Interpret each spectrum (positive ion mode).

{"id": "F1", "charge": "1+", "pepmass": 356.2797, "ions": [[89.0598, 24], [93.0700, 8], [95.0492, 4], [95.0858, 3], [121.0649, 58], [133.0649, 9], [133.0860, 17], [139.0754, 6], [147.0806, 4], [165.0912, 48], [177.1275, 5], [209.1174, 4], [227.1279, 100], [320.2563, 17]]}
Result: C20H38NO4+; most likely C20H34O4 as [M+NH4]+. No structure assigned. Likely class: Benzene and substituted derivatives. Eluted at 10.5 min.
Peak assignments: 93.0700: C7H9+; 121.0649: C8H9O+; 133.0649: C9H9O+; 139.0754: C8H11O2+; 165.0912: C10H13O2+; 177.1275: C12H17O+; 227.1279: C12H19O4+
Chance of each structure for C20H34O4 [M+NH4]+: CC(C)(C)CC(C)(C)c1ccc(OCCOCCOCCO)cc1 (0.49); none of these (0.51)

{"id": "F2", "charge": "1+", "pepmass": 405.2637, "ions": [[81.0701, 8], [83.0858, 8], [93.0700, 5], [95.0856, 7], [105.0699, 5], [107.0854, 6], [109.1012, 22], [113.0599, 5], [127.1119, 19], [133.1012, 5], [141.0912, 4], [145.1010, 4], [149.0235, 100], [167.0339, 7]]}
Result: The ion is C24H37O5+. Likely class: Benzene and substituted derivatives. Eluted at 10.5 min.
Peak assignments: 81.0701: C6H9+; 83.0858: C6H11+; 93.0700: C7H9+; 95.0856: C7H11+; 105.0699: C8H9+; 107.0854: C8H11+; 109.1012: C8H13+; 113.0599: C6H9O2+; 127.1119: C8H15O+; 133.1012: C10H13+; 141.0912: C8H13O2+; 145.1010: C11H13+; 149.0235: C8H5O3+; 167.0339: C8H7O4+

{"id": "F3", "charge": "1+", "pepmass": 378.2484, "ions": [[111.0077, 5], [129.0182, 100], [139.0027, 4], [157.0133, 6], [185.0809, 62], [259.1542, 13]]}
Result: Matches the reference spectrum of Tributyl citrate. Formula C18H32O7, ion [M+NH4]+, structure CCCCOC(=O)CC(O)(CC(=O)OCCCC)C(=O)OCCCC. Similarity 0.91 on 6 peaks. Eluted at 10.6 min.
Peak assignments: 111.0077: C5H3O3+; 129.0182: C5H5O4+; 157.0133: C6H5O5+; 185.0809: C9H13O4+; 259.1542: C13H23O5+

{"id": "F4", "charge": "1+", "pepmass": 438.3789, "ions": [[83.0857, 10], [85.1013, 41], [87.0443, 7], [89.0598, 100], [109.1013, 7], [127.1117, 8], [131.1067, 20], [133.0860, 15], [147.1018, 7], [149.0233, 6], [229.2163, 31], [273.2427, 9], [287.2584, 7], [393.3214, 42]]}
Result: C23H52NO6+; most likely C23H48O6 as [M+NH4]+. No structure assigned. Likely class: Organooxygen compounds. Eluted at 10.6 min.
Peak assignments: 83.0857: C6H11+; 85.1013: C6H13+; 87.0443: C4H7O2+; 109.1013: C8H13+; 127.1117: C8H15O+; 131.1067: C7H15O2+; 147.1018: C7H15O3+; 229.2163: C14H29O2+; 393.3214: C21H45O6+

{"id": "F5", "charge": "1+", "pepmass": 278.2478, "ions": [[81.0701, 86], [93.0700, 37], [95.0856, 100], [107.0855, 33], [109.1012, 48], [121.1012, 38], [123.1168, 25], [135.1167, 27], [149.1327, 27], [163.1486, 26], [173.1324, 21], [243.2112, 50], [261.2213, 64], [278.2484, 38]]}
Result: The ion is C18H32NO+. Eluted at 10.7 min.
Peak assignments: 81.0701: C6H9+; 93.0700: C7H9+; 95.0856: C7H11+; 107.0855: C8H11+; 109.1012: C8H13+; 121.1012: C9H13+; 123.1168: C9H15+; 135.1167: C10H15+; 149.1327: C11H17+; 163.1486: C12H19+; 243.2112: C18H27+; 261.2213: C18H29O+; 278.2484: C18H32NO+ precursor

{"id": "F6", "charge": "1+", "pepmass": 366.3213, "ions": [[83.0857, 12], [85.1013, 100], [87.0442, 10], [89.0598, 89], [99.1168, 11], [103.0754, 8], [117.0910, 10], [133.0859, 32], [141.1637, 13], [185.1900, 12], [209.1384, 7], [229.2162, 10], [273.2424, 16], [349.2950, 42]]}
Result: C19H44NO5+; most likely C19H40O5 as [M+NH4]+. No structure assigned. Likely class: Organooxygen compounds. Eluted at 10.7 min.
Peak assignments: 83.0857: C6H11+; 85.1013: C6H13+; 87.0442: C4H7O2+; 99.1168: C7H15+; 103.0754: C5H11O2+; 117.0910: C6H13O2+; 141.1637: C10H21+; 185.1900: C12H25O+; 209.1384: C9H21O5+; 273.2424: C16H33O3+; 349.2950: C19H41O5+

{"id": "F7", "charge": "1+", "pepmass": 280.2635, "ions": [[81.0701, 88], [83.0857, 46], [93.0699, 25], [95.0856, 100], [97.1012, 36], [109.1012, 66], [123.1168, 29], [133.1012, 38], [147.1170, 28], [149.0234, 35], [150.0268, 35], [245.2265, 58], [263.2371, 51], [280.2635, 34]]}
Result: The ion is C18H34NO+. Eluted at 10.7 min.
Peak assignments: 81.0701: C6H9+; 83.0857: C6H11+; 93.0699: C7H9+; 95.0856: C7H11+; 97.1012: C7H13+; 109.1012: C8H13+; 123.1168: C9H15+; 133.1012: C10H13+; 147.1170: C11H15+; 245.2265: C18H29+; 263.2371: C18H31O+; 280.2635: C18H34NO+ precursor

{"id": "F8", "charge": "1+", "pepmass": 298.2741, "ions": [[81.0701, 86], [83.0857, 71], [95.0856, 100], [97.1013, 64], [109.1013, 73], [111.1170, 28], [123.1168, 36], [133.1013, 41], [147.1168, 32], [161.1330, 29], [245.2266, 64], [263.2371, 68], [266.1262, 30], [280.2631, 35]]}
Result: The ion is C18H36NO2+. Likely class: Fatty Acyls. Eluted at 10.7 min.
Peak assignments: 81.0701: C6H9+; 83.0857: C6H11+; 95.0856: C7H11+; 97.1013: C7H13+; 109.1013: C8H13+; 111.1170: C8H15+; 123.1168: C9H15+; 133.1013: C10H13+; 147.1168: C11H15+; 161.1330: C12H17+; 245.2266: C18H29+; 263.2371: C18H31O+; 280.2631: C18H34NO+

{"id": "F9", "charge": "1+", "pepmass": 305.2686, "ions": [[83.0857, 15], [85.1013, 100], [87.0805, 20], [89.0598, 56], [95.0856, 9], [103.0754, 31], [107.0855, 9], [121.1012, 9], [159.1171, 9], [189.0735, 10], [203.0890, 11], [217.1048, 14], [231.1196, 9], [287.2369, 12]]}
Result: C17H37O4+; most likely C17H36O4 as [M+H]+. No structure assigned. Likely class: Organooxygen compounds. Eluted at 10.7 min.
Peak assignments: 83.0857: C6H11+; 85.1013: C6H13+; 87.0805: C5H11O+; 95.0856: C7H11+; 103.0754: C5H11O2+; 107.0855: C8H11+; 121.1012: C9H13+

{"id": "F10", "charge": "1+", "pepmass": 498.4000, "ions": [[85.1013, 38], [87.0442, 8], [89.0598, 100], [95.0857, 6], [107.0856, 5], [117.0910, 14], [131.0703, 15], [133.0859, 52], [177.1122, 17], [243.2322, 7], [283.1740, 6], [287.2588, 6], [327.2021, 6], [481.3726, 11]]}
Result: C25H56NO8+; most likely C25H52O8 as [M+NH4]+. No structure assigned. Eluted at 10.7 min.
Peak assignments: 85.1013: C6H13+; 87.0442: C4H7O2+; 89.0598: C4H9O2+; 95.0857: C7H11+; 107.0856: C8H11+; 117.0910: C6H13O2+; 131.0703: C6H11O3+; 133.0859: C6H13O3+; 177.1122: C8H17O4+; 243.2322: C15H31O2+; 327.2021: C14H31O8+; 481.3726: C25H53O8+
Chance of each structure for C25H52O8 [M+NH4]+: CCCCCCCCCCCOCCOCCOCCOCCOCCOCCOCCO (0.37); none of these (0.63)

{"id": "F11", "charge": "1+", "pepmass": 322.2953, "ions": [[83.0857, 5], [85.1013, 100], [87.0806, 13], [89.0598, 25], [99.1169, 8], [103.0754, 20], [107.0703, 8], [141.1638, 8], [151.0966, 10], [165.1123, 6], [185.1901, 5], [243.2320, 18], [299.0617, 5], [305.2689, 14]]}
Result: C17H40NO4+; most likely C17H36O4 as [M+NH4]+. No structure assigned. Likely class: Organooxygen compounds. Eluted at 10.7 min.
Peak assignments: 83.0857: C6H11+; 85.1013: C6H13+; 87.0806: C5H11O+; 99.1169: C7H15+; 103.0754: C5H11O2+; 107.0703: C4H11O3+; 141.1638: C10H21+; 151.0966: C6H15O4+; 165.1123: C7H17O4+; 243.2320: C15H31O2+; 305.2689: C17H37O4+
Chance of each structure for C17H36O4 [M+NH4]+: 2-[2-(2-undecoxyethoxy)ethoxy]ethanol, CCCCCCCCCCCOCCOCCOCCO (0.21); none of these (0.79)

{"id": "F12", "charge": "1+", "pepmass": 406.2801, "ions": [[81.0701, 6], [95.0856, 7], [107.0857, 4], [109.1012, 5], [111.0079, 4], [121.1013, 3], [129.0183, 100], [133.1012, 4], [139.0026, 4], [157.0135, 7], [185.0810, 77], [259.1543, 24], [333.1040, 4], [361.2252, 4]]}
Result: C20H40NO7+; most likely C20H36O7 as [M+NH4]+. No structure assigned. Eluted at 10.7 min.
Peak assignments: 81.0701: C6H9+; 95.0856: C7H11+; 107.0857: C8H11+; 109.1012: C8H13+; 111.0079: C5H3O3+; 129.0183: C5H5O4+; 133.1012: C10H13+; 157.0135: C6H5O5+; 185.0810: C9H13O4+; 259.1543: C13H23O5+
Chance of each structure for C20H36O7 [M+NH4]+: CCCCCCOC(=O)C(O)(CC(=O)OCCCC)CC(=O)OCCCC (0.28); CCCCCCOC(=O)CC(O)(CC(=O)OCCCC)C(=O)OCCCC (in silico) (0.15); tributyl 2-ethoxypropane-1,2,3-tricarboxylate, CCCCOC(=O)CC(CC(=O)OCCCC)(OCC)C(=O)OCCCC (0.04); none of these (0.53)

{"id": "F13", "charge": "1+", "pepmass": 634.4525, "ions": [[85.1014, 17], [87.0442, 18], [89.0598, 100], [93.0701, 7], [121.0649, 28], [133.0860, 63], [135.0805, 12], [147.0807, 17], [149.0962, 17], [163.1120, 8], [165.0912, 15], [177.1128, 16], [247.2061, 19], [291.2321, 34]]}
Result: Neutral formula C33H60O10 ([M+NH4]+); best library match Nonoxynol-9, SMILES CCCCCCCCCc1ccc(OCCOCCOCCOCCOCCOCCOCCOCCOCCO)cc1. Compound class: Phenol ethers. Eluted at 10.8 min.
Peak assignments: 85.1014: C6H13+; 87.0442: C4H7O2+; 89.0598: C4H9O2+; 93.0701: C7H9+; 121.0649: C8H9O+; 133.0860: C6H13O3+; 135.0805: C9H11O+; 147.0807: C10H11O+; 149.0962: C10H13O+; 163.1120: C11H15O+; 165.0912: C10H13O2+; 177.1128: C8H17O4+; 247.2061: C17H27O+; 291.2321: C19H31O2+

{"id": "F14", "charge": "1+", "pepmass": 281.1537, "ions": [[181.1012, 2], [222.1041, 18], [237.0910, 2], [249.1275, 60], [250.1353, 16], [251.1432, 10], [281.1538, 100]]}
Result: The ion is C19H21O2+. Eluted at 10.8 min.
Peak assignments: 222.1041: C16H14O+•; 237.0910: C16H13O2+; 249.1275: C18H17O+; 250.1353: C18H18O+•; 251.1432: C18H19O+; 281.1538: C19H21O2+ precursor

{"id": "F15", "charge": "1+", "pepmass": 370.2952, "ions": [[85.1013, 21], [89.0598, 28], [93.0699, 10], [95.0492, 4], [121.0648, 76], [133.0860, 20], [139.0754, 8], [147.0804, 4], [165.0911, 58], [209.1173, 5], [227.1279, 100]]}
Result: C21H40NO4+; most likely C21H36O4 as [M+NH4]+. No structure assigned. Eluted at 10.8 min.
Peak assignments: 85.1013: C6H13+; 93.0699: C7H9+; 95.0492: C6H7O+; 121.0648: C8H9O+; 139.0754: C8H11O2+; 147.0804: C10H11O+; 165.0911: C10H13O2+; 227.1279: C12H19O4+
Chance of each structure for C21H36O4 [M+NH4]+: CCCCCCC(C)(C)c1ccc(OCCOCCOCCO)cc1 (0.29); none of these (0.71)

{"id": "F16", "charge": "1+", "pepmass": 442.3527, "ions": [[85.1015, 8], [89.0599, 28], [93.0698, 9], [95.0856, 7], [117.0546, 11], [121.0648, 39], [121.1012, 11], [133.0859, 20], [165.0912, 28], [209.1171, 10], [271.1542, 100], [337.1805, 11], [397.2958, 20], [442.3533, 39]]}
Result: Tentative composition C25H48NO5+. Eluted at 10.8 min.
Peak assignments: 85.1015: C6H13+; 93.0698: C7H9+; 95.0856: C7H11+; 117.0546: C5H9O3+; 121.0648: C8H9O+; 121.1012: C9H13+; 165.0912: C10H13O2+; 209.1171: C12H17O3+; 271.1542: C14H23O5+; 397.2958: C23H41O5+; 442.3533: C25H48NO5+ precursor

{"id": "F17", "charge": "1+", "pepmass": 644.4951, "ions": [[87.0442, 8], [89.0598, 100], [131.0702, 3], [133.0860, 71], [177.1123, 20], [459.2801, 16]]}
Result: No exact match. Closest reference: Polidocanol, CCCCCCCCCCCCOCCOCCOCCOCCOCCOCCOCCOCCOCCO ([M+NH4]+ 600.4681), shifted by +44.0262 (+C2H4O). (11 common, 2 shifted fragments) That gives C32H66O11 ([M+NH4]+). The scaffold is a hypothesis. Eluted at 10.8 min.
Peak assignments: 87.0442: C4H7O2+; 89.0598: C4H9O2+; 131.0702: C6H11O3+; 133.0860: C6H13O3+; 177.1123: C8H17O4+; 459.2801: C20H43O11+

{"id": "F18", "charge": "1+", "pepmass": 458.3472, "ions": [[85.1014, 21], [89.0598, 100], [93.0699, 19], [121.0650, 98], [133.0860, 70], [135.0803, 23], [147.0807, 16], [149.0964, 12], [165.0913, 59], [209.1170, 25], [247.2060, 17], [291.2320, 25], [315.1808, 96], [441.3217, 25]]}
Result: The ion is C25H48NO6+. Likely class: Benzene and substituted derivatives. Eluted at 10.9 min.
Peak assignments: 85.1014: C6H13+; 93.0699: C7H9+; 121.0650: C8H9O+; 135.0803: C9H11O+; 147.0807: C10H11O+; 149.0964: C10H13O+; 165.0913: C10H13O2+; 209.1170: C12H17O3+; 247.2060: C17H27O+; 315.1808: C16H27O6+; 441.3217: C25H45O6+

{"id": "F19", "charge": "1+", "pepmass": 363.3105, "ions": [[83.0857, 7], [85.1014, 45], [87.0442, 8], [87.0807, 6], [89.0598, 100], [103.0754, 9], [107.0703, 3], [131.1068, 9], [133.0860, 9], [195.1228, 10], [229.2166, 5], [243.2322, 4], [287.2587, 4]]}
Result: C20H43O5+; most likely C20H42O5 as [M+H]+. No structure assigned. Likely class: Organooxygen compounds. Eluted at 10.9 min.
Peak assignments: 83.0857: C6H11+; 85.1014: C6H13+; 87.0442: C4H7O2+; 87.0807: C5H11O+; 103.0754: C5H11O2+; 131.1068: C7H15O2+; 195.1228: C8H19O5+; 229.2166: C14H29O2+; 243.2322: C15H31O2+

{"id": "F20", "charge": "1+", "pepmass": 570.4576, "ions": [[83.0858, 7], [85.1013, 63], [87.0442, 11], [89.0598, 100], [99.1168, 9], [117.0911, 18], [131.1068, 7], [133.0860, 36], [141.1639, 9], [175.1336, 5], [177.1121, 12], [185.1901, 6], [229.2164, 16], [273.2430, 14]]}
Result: C29H64NO9+; most likely C29H60O9 as [M+NH4]+. No structure assigned. Likely class: Organooxygen compounds. Eluted at 10.9 min.
Peak assignments: 83.0858: C6H11+; 85.1013: C6H13+; 87.0442: C4H7O2+; 89.0598: C4H9O2+; 99.1168: C7H15+; 117.0911: C6H13O2+; 131.1068: C7H15O2+; 133.0860: C6H13O3+; 141.1639: C10H21+; 175.1336: C9H19O3+; 177.1121: C8H17O4+; 185.1901: C12H25O+; 229.2164: C14H29O2+; 273.2430: C16H33O3+

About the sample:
Source given for the study: environmental samples
Instrument: Q Exactive
Study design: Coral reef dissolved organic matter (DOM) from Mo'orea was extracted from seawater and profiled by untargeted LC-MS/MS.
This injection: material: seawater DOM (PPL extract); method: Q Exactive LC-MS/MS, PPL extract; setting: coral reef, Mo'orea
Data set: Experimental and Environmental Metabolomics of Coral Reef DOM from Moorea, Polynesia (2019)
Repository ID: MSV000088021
